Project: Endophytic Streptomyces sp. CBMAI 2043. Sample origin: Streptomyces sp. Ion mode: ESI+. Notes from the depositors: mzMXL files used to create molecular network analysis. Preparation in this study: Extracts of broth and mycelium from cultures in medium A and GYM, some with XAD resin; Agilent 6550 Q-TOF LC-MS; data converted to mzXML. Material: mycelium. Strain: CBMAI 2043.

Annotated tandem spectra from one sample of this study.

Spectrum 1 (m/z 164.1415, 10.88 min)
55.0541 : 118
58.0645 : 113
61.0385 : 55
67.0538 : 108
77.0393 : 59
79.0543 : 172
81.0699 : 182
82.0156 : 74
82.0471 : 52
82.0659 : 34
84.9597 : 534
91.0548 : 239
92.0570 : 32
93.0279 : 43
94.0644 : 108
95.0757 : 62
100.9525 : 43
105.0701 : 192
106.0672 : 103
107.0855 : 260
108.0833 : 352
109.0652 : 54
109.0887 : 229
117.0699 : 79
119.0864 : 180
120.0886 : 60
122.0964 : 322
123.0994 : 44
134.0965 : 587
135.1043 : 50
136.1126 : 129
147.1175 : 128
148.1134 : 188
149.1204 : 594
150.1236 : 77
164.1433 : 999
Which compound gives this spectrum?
Likely formula C11H17N ([M+H]+, ion C11H18N+).

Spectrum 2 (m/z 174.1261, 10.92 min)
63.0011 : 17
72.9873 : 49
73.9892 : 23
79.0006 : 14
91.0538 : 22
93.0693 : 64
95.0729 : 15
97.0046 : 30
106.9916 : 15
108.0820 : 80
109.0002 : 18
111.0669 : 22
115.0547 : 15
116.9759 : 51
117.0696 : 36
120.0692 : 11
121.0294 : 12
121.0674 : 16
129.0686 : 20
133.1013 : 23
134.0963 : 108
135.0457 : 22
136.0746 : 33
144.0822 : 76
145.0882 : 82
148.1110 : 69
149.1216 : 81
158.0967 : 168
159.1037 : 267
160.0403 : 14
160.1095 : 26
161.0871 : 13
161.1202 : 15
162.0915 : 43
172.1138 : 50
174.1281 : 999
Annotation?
Composition C12H16N+; not identified further.

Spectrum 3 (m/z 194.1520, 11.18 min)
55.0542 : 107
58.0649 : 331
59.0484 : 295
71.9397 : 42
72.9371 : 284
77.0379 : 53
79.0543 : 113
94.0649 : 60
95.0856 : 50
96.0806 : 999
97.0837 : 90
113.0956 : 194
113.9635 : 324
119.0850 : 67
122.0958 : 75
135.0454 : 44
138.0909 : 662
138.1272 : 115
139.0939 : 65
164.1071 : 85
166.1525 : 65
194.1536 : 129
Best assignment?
Likely formula C12H19NO ([M+H]+, ion C12H20NO+).

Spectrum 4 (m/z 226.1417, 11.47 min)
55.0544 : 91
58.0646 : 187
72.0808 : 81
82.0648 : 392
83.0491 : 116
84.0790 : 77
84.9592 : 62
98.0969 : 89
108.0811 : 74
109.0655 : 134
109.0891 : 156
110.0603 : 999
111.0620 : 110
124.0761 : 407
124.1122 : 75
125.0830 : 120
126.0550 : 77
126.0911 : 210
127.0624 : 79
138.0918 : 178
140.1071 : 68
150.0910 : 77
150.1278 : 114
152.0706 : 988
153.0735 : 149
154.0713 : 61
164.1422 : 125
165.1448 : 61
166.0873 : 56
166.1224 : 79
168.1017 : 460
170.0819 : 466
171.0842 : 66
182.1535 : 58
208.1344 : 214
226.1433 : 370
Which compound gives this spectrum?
Likely formula C12H19NO3 ([M+H]+, ion C12H20NO3+).

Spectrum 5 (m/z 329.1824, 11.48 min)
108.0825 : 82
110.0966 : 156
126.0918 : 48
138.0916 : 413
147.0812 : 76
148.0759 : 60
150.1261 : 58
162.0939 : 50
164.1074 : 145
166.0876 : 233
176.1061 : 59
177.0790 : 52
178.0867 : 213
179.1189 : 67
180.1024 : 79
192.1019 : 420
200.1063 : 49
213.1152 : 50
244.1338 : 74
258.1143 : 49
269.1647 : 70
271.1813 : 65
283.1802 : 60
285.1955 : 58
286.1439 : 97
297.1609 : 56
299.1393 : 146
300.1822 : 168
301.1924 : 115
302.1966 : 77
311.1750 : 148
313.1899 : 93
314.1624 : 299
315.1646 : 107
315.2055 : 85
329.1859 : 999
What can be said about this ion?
Composition C19H25N2O3+; not identified further.
